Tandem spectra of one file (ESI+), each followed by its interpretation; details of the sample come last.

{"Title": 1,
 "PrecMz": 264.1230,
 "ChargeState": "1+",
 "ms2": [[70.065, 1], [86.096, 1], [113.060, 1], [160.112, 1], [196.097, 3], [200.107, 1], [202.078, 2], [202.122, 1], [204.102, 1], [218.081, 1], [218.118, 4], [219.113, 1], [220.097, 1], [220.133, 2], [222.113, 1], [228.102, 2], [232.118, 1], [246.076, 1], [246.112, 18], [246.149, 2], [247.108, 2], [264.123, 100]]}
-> Likely formula C14H17NO4 ([M+H]+, ion C14H18NO4+). RT 2.0 min.
Peaks:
  m/z 264.123 C14H18NO4+ precursor
  m/z 246.112 C14H16NO3+ (H2O lost)
  m/z 228.102 C14H14NO2+ (2 H2O lost)
  m/z 222.113 C12H16NO3+ (C2H2O lost)
  m/z 220.133 C13H18NO2+ (CO2 lost)
  m/z 218.118 C13H16NO2+ (CH2O2 lost)
  m/z 218.081 C12H12NO3+ (C2H6O lost)
  m/z 204.102 C12H14NO2+ (C2H4O2 lost)
  m/z 202.122 C13H16NO+ (CH2O3 lost)
  m/z 200.107 C13H14NO+ (CH2O2 + H2O lost)
  m/z 196.097 C10H14NO3+ (C4H4O lost)
  m/z 160.112 C11H14N+
  m/z 86.096 C5H12N+
  m/z 70.065 C4H8N+

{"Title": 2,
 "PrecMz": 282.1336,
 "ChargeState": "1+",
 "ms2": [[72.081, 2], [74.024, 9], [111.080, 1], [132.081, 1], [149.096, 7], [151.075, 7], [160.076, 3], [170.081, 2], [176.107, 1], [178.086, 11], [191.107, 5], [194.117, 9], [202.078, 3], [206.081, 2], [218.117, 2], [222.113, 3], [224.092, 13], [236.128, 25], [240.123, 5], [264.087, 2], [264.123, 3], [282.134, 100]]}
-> Likely formula C14H19NO5 ([M+H]+, ion C14H20NO5+). Class: Carboxylic acids and derivatives. RT 2.0 min.
Chance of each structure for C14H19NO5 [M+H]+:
  CC(=O)C=CC=C(C)C1CNC(C(=O)O)C1CC(=O)O (in silico) (0.22)
  other (0.78)
Peaks:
  m/z 282.134 C14H20NO5+ precursor
  m/z 264.123 C14H18NO4+ (H2O lost)
  m/z 240.123 C12H18NO4+ (C2H2O lost)
  m/z 236.128 C13H18NO3+ (CH2O2 lost)
  m/z 224.092 C11H14NO4+ (C3H6O lost)
  m/z 222.113 C12H16NO3+ (C2H4O2 lost)
  m/z 218.117 C13H16NO2+ (CH2O2 + H2O lost)
  m/z 206.081 C11H12NO3+ (C3H8O2 lost)
  m/z 194.117 C11H16NO2+ (C3H4O3 lost)
  m/z 191.107 C12H15O2+ (C2H5NO3 lost)
  m/z 178.086 C10H12NO2+
  m/z 176.107 C11H14NO+
  m/z 170.081 C8H12NO3+
  m/z 160.076 C10H10NO+
  m/z 151.075 C9H11O2+
  m/z 149.096 C10H13O+
  m/z 132.081 C9H10N+
  m/z 111.080 C7H11O+
  m/z 74.024 C2H4NO2+
  m/z 72.081 C4H10N+

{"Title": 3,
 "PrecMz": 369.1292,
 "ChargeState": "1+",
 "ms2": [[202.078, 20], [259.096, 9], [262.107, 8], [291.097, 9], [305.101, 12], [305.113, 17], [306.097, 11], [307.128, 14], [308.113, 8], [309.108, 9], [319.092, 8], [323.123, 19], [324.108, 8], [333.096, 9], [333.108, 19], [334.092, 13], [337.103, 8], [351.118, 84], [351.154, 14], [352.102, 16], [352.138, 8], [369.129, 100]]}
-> Ion formula C16H21N2O8+; adduct and structure open. RT 2.0 min.
Peaks:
  m/z 369.129 C16H21N2O8+ precursor
  m/z 352.102 C16H18NO8+ (NH3 lost)
  m/z 351.118 C16H19N2O7+ (H2O lost)
  m/z 337.103 C15H17N2O7+ (CH4O lost)
  m/z 334.092 C16H16NO7+ (H2O + NH3 lost)
  m/z 333.108 C16H17N2O6+ (2 H2O lost)
  m/z 324.108 C15H18NO7+ (CH3NO lost)
  m/z 323.123 C15H19N2O6+ (CH2O2 lost)
  m/z 319.092 C15H15N2O6+ (CH6O2 lost)
  m/z 309.108 C14H17N2O6+ (C2H4O2 lost)
  m/z 308.113 C15H18NO6+ (CH3NO2 lost)
  m/z 307.128 C15H19N2O5+ (CH2O3 lost)
  m/z 306.097 C15H16NO6+ (CH5NO2 lost)
  m/z 305.113 C15H17N2O5+ (CH2O2 + H2O lost)
  m/z 291.097 C14H15N2O5+ (C2H6O3 lost)
  m/z 262.107 C14H16NO4+
  m/z 259.096 C15H15O4+

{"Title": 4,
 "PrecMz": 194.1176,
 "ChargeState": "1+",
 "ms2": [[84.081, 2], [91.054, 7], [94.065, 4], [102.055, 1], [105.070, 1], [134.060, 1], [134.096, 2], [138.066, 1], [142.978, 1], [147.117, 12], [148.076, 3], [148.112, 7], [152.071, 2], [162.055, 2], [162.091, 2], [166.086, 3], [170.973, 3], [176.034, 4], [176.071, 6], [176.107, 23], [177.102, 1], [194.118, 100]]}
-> Ion formula C11H16NO2+; adduct and structure open. RT 2.0 min.
Peaks:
  m/z 194.118 C11H16NO2+ precursor
  m/z 176.107 C11H14NO+ (H2O lost)
  m/z 166.086 C9H12NO2+ (C2H4 lost)
  m/z 162.091 C10H12NO+ (CH4O lost)
  m/z 152.071 C8H10NO2+ (C3H6 lost)
  m/z 148.112 C10H14N+ (CH2O2 lost)
  m/z 148.076 C9H10NO+ (C2H6O lost)
  m/z 134.096 C9H12N+ (C2H4O2 lost)
  m/z 134.060 C8H8NO+ (C3H8O lost)
  m/z 105.070 C8H9+ (C3H7NO2 lost)
  m/z 102.055 C4H8NO2+ (C7H8 lost)
  m/z 94.065 C6H8N+
  m/z 91.054 C7H7+
  m/z 84.081 C5H10N+

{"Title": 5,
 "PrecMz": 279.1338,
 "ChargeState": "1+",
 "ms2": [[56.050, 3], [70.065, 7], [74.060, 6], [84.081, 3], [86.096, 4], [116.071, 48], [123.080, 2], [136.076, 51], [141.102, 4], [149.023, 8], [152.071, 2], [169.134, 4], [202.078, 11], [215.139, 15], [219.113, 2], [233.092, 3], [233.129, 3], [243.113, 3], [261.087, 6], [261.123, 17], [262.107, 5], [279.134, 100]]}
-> Tentative: tyrosyl-proline (C14H18N2O4, [M+H]+), NC(Cc1ccc(O)cc1)C(=O)N1CCCC1C(=O)O, or a close isomer. (Carboxylic acids and derivatives). RT 2.0 min.
Peaks:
  m/z 279.134 C14H19N2O4+ precursor
  m/z 262.107 C14H16NO4+ (NH3 lost)
  m/z 149.023 C8H5O3+
  m/z 136.076 C8H10NO+
  m/z 116.071 C5H10NO2+
  m/z 86.096 C5H12N+
  m/z 84.081 C5H10N+
  m/z 70.065 C4H8N+

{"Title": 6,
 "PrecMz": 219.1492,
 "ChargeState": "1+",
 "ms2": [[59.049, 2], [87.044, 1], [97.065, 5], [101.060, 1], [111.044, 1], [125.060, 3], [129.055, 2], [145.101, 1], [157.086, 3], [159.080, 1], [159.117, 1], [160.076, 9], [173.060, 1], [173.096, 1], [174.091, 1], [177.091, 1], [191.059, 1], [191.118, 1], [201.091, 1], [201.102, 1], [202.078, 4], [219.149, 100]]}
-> Ion formula C13H19N2O+; adduct and structure open. RT 2.0 min.
Peaks:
  m/z 219.149 C13H19N2O+ precursor
  m/z 191.118 C11H15N2O+ (C2H4 lost)
  m/z 174.091 C11H12NO+ (C2H7N lost)
  m/z 173.096 C12H13O+ (CH6N2 lost)
  m/z 160.076 C10H10NO+ (C3H9N lost)
  m/z 159.117 C12H15+ (CH4N2O lost)
  m/z 159.080 C11H11O+ (C2H8N2 lost)
  m/z 145.101 C11H13+ (C2H6N2O lost)
  m/z 97.065 C6H9O+
  m/z 59.049 C3H7O+

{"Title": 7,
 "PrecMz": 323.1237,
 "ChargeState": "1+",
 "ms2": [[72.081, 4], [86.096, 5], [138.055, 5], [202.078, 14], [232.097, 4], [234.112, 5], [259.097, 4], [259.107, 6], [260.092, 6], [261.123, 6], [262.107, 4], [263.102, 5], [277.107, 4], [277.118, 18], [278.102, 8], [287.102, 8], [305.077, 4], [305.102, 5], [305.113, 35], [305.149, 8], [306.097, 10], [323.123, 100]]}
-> Ion formula C15H19N2O6+; adduct and structure open. RT 2.1 min.
Peaks:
  m/z 323.123 C15H19N2O6+ precursor
  m/z 306.097 C15H16NO6+ (NH3 lost)
  m/z 305.113 C15H17N2O5+ (H2O lost)
  m/z 287.102 C15H15N2O4+ (2 H2O lost)
  m/z 278.102 C14H16NO5+ (CH3NO lost)
  m/z 277.118 C14H17N2O4+ (CH2O2 lost)
  m/z 263.102 C13H15N2O4+ (C2H4O2 lost)
  m/z 262.107 C14H16NO4+ (CH3NO2 lost)
  m/z 261.123 C14H17N2O3+ (CH2O3 lost)
  m/z 260.092 C14H14NO4+ (CH5NO2 lost)
  m/z 259.107 C14H15N2O3+ (CH2O2 + H2O lost)
  m/z 234.112 C13H16NO3+ (C2H3NO3 lost)
  m/z 232.097 C13H14NO3+ (C2H5NO3 lost)
  m/z 138.055 C7H8NO2+
  m/z 86.096 C5H12N+
  m/z 72.081 C4H10N+

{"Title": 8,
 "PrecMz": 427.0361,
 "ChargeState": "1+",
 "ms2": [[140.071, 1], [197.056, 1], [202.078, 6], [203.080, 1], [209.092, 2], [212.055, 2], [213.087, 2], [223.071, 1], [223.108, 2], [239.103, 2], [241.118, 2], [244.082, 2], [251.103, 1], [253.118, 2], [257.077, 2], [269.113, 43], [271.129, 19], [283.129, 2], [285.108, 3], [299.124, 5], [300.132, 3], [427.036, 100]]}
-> Unknown. RT 2.1 min.

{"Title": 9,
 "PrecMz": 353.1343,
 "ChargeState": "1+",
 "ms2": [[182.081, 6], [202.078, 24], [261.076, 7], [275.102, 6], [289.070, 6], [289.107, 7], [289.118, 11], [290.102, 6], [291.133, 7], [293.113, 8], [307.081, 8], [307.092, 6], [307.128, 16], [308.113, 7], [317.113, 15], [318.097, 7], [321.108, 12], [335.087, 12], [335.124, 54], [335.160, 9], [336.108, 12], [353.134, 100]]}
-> Ion formula C16H21N2O7+; adduct and structure open. RT 2.1 min.
Peaks:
  m/z 353.134 C16H21N2O7+ precursor
  m/z 336.108 C16H18NO7+ (NH3 lost)
  m/z 335.124 C16H19N2O6+ (H2O lost)
  m/z 321.108 C15H17N2O6+ (CH4O lost)
  m/z 318.097 C16H16NO6+ (H2O + NH3 lost)
  m/z 317.113 C16H17N2O5+ (2 H2O lost)
  m/z 308.113 C15H18NO6+ (CH3NO lost)
  m/z 307.128 C15H19N2O5+ (CH2O2 lost)
  m/z 307.092 C14H15N2O6+ (C2H6O lost)
  m/z 307.081 C15H15O7+ (CH6N2 lost)
  m/z 293.113 C14H17N2O5+ (C2H4O2 lost)
  m/z 291.133 C15H19N2O4+ (CH2O3 lost)
  m/z 290.102 C15H16NO5+ (CH5NO2 lost)
  m/z 289.118 C15H17N2O4+ (CH2O2 + H2O lost)
  m/z 289.070 C15H13O6+ (CH8N2O lost)
  m/z 275.102 C14H15N2O4+ (C2H6O3 lost)
  m/z 261.076 C14H13O5+ (C2H8N2O2 lost)
  m/z 182.081 C9H12NO3+

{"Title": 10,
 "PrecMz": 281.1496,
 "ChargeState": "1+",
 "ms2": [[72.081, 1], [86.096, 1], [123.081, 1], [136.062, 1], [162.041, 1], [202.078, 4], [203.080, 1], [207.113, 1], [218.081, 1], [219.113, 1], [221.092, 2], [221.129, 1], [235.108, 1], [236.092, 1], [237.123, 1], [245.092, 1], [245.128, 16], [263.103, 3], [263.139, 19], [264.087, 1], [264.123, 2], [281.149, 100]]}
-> Ion formula C14H21N2O4+; adduct and structure open. RT 2.1 min.
Chance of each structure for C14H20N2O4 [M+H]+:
  NCCCC(NC(Cc1ccccc1)C(=O)O)C(=O)O (0.16)
  2,5-bis(propylamino)terephthalic acid, CCCNc1cc(C(=O)O)c(NCCC)cc1C(=O)O (0.09)
  other (0.75)
Peaks:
  m/z 281.149 C14H21N2O4+ precursor
  m/z 264.123 C14H18NO4+ (NH3 lost)
  m/z 263.139 C14H19N2O3+ (H2O lost)
  m/z 245.128 C14H17N2O2+ (2 H2O lost)
  m/z 236.092 C12H14NO4+ (C2H7N lost)
  m/z 235.108 C12H15N2O3+ (C2H6O lost)
  m/z 221.129 C12H17N2O2+ (C2H4O2 lost)
  m/z 221.092 C11H13N2O3+ (C3H8O lost)
  m/z 207.113 C11H15N2O2+ (C3H6O2 lost)
  m/z 86.096 C5H12N+
  m/z 72.081 C4H10N+

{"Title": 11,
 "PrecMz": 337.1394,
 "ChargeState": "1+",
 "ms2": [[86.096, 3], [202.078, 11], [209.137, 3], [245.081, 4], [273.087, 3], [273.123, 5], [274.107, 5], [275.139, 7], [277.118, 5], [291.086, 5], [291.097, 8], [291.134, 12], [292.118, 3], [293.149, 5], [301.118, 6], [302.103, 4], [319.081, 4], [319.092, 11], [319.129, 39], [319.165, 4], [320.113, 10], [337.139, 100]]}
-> Ion formula probably C16H21N2O6+. RT 2.1 min.
Peaks:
  m/z 337.139 C16H21N2O6+ precursor
  m/z 320.113 C16H18NO6+ (NH3 lost)
  m/z 319.129 C16H19N2O5+ (H2O lost)
  m/z 302.103 C16H16NO5+ (H2O + NH3 lost)
  m/z 301.118 C16H17N2O4+ (2 H2O lost)
  m/z 293.149 C15H21N2O4+ (CO2 lost)
  m/z 292.118 C15H18NO5+ (CH3NO lost)
  m/z 291.134 C15H19N2O4+ (CH2O2 lost)
  m/z 291.097 C14H15N2O5+ (C2H6O lost)
  m/z 291.086 C15H15O6+ (CH6N2 lost)
  m/z 277.118 C14H17N2O4+ (C2H4O2 lost)
  m/z 275.139 C15H19N2O3+ (CH2O3 lost)
  m/z 274.107 C15H16NO4+ (CH5NO2 lost)
  m/z 273.123 C15H17N2O3+ (CH2O2 + H2O lost)
  m/z 273.087 C14H13N2O4+ (C2H8O2 lost)
  m/z 245.081 C14H13O4+ (C2H8N2O2 lost)
  m/z 86.096 C5H12N+

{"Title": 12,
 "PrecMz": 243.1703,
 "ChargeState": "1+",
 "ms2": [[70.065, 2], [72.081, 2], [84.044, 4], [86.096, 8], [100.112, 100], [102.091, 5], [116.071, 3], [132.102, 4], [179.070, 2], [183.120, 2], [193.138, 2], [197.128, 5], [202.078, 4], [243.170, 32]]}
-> Likely formula C12H22N2O3 ([M+H]+, ion C12H23N2O3+). Class: Carboxylic acids and derivatives. RT 2.1 min.
Peaks:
  m/z 243.170 C12H23N2O3+ precursor
  m/z 197.128 C10H17N2O2+ (C2H6O lost)
  m/z 102.091 C5H12NO+
  m/z 100.112 C6H14N+
  m/z 86.096 C5H12N+
  m/z 84.044 C4H6NO+

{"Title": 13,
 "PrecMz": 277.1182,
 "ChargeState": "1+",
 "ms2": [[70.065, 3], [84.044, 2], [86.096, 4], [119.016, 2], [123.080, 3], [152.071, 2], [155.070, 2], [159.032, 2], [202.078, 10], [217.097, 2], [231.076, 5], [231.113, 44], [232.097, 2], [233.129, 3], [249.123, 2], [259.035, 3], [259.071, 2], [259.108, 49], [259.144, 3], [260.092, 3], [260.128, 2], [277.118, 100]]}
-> Ion formula C14H17N2O4+; adduct and structure open. RT 2.2 min.
Peaks:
  m/z 277.118 C14H17N2O4+ precursor
  m/z 260.092 C14H14NO4+ (NH3 lost)
  m/z 259.108 C14H15N2O3+ (H2O lost)
  m/z 233.129 C13H17N2O2+ (CO2 lost)
  m/z 231.113 C13H15N2O2+ (CH2O2 lost)
  m/z 231.076 C12H11N2O3+ (C2H6O lost)
  m/z 86.096 C5H12N+
  m/z 70.065 C4H8N+

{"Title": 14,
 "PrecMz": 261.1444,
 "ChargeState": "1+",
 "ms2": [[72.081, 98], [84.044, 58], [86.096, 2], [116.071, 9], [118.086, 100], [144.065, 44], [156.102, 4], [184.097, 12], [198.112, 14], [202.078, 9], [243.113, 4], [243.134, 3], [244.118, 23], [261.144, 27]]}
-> Likely formula C11H20N2O5 ([M+H]+, ion C11H21N2O5+). Class: Carboxylic acids and derivatives. RT 2.2 min.
Chance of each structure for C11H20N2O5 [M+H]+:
  COC(=O)C(N)CCC(=O)NC(C(=O)O)C(C)C (in silico) (0.12)
  other (0.88)
Peaks:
  m/z 261.144 C11H21N2O5+ precursor
  m/z 244.118 C11H18NO5+ (NH3 lost)
  m/z 198.112 C10H16NO3+ (CH5NO2 lost)
  m/z 184.097 C9H14NO3+ (C2H7NO2 lost)
  m/z 144.065 C6H10NO3+
  m/z 118.086 C5H12NO2+
  m/z 116.071 C5H10NO2+
  m/z 84.044 C4H6NO+
  m/z 72.081 C4H10N+

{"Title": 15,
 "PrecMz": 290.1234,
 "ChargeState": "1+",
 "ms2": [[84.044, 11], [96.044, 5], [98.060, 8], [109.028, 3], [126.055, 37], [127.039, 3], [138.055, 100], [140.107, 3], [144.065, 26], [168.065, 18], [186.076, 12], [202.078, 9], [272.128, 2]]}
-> Ion formula C12H20NO7+; adduct and structure open. Class: Organooxygen compounds. RT 2.2 min.
Chance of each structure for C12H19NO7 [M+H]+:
  C=C(C)C(=O)OC1OC(CO)C(O)C(O)C1NC(C)=O (0.13)
  CC(=O)N(C(=O)C1CC1)C1C(O)OC(CO)C(O)C1O (in silico) (0.04)
  C=C(C)C(=O)OCC1OC(O)C(NC(C)=O)C(O)C1O (0.03)
  other (0.80)
Peaks:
  m/z 186.076 C8H12NO4+
  m/z 168.065 C8H10NO3+
  m/z 144.065 C6H10NO3+
  m/z 138.055 C7H8NO2+
  m/z 126.055 C6H8NO2+
  m/z 98.060 C5H8NO+
  m/z 96.044 C5H6NO+
  m/z 84.044 C4H6NO+

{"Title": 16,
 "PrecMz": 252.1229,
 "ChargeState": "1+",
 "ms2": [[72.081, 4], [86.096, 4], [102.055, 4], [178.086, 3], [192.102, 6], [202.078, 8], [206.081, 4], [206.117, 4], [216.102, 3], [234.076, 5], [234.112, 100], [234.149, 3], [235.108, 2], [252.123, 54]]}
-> Ion formula C13H18NO4+; adduct and structure open. RT 2.2 min.
Peaks:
  m/z 252.123 C13H18NO4+ precursor
  m/z 234.112 C13H16NO3+ (H2O lost)
  m/z 192.102 C11H14NO2+ (C2H4O2 lost)
  m/z 102.055 C4H8NO2+
  m/z 86.096 C5H12N+
  m/z 72.081 C4H10N+

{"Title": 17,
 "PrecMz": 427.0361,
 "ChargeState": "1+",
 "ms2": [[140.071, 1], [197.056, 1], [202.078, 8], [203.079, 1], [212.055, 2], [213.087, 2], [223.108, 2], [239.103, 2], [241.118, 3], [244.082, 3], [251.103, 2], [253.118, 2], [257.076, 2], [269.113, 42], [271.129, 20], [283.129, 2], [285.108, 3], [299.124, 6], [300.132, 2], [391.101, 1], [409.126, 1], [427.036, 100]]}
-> No annotation. RT 2.2 min.

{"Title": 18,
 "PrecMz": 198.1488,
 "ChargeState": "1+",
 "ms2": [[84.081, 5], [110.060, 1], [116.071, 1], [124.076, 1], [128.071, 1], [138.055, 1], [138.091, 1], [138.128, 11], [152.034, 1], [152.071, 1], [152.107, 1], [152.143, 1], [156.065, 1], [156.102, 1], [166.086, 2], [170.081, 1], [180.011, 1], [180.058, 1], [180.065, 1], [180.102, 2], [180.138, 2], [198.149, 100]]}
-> Ion formula C11H20NO2+; adduct and structure open. RT 2.2 min.
Peaks:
  m/z 198.149 C11H20NO2+ precursor
  m/z 180.138 C11H18NO+ (H2O lost)
  m/z 156.102 C8H14NO2+ (C3H6 lost)
  m/z 152.143 C10H18N+ (CH2O2 lost)
  m/z 152.107 C9H14NO+ (C2H6O lost)
  m/z 138.128 C9H16N+ (C2H4O2 lost)
  m/z 138.091 C8H12NO+ (C3H8O lost)
  m/z 128.071 C6H10NO2+ (C5H10 lost)
  m/z 124.076 C7H10NO+ (C4H10O lost)
  m/z 116.071 C5H10NO2+ (C6H10 lost)
  m/z 110.060 C6H8NO+ (C5H12O lost)
  m/z 84.081 C5H10N+

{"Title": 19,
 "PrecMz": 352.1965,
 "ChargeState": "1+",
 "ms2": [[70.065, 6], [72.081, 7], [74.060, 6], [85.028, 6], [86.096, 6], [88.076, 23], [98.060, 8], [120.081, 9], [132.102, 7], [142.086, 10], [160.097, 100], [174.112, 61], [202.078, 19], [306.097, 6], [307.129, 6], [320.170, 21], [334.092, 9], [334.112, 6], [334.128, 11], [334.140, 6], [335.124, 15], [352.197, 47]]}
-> Likely formula C15H29NO8 ([M+H]+, ion C15H30NO8+). Class: Organooxygen compounds. RT 2.2 min.
Peaks:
  m/z 352.197 C15H30NO8+ precursor
  m/z 320.170 C14H26NO7+ (CH4O lost)
  m/z 174.112 C8H16NO3+
  m/z 160.097 C7H14NO3+
  m/z 142.086 C7H12NO2+
  m/z 132.102 C6H14NO2+
  m/z 120.081 C8H10N+
  m/z 98.060 C5H8NO+
  m/z 88.076 C4H10NO+
  m/z 86.096 C5H12N+
  m/z 85.028 C4H5O2+
  m/z 74.060 C3H8NO+
  m/z 72.081 C4H10N+
  m/z 70.065 C4H8N+

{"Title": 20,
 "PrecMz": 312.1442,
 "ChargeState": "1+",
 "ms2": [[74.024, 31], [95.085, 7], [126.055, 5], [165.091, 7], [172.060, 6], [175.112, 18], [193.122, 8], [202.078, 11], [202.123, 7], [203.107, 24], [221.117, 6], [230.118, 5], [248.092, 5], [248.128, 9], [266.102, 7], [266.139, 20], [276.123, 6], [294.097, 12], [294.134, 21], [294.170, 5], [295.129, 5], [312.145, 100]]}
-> Likely formula C15H21NO6 ([M+H]+, ion C15H22NO6+). RT 2.2 min.
Chance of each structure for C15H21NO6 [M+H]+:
  Domoic acid, CC(=CC=CC(C)C(=O)O)C1CNC(C(=O)O)C1CC(=O)O (0.28)
  other (0.72)
Peaks:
  m/z 312.145 C15H22NO6+ precursor
  m/z 294.134 C15H20NO5+ (H2O lost)
  m/z 276.123 C15H18NO4+ (2 H2O lost)
  m/z 266.139 C14H20NO4+ (CH2O2 lost)
  m/z 266.102 C13H16NO5+ (C2H6O lost)
  m/z 248.128 C14H18NO3+ (CH2O2 + H2O lost)
  m/z 248.092 C13H14NO4+ (C2H8O2 lost)
  m/z 230.118 C14H16NO2+ (CH6O4 lost)
  m/z 221.117 C13H17O3+ (C2H5NO3 lost)
  m/z 203.107 C13H15O2+
  m/z 202.123 C13H16NO+
  m/z 193.122 C12H17O2+
  m/z 175.112 C12H15O+
  m/z 172.060 C7H10NO4+
  m/z 165.091 C10H13O2+
  m/z 126.055 C6H8NO2+
  m/z 95.085 C7H11+
  m/z 74.024 C2H4NO2+

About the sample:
Mass spectrometer: Orbitrap Exploris 120
Preparation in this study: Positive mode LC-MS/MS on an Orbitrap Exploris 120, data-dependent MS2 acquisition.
Sample: material: algal extract mixed with marine dissolved organic matter; method: positive mode, MS2, Orbitrap Exploris 120
Title: DOM Interlab LCMS Study - Lab 19
Accession: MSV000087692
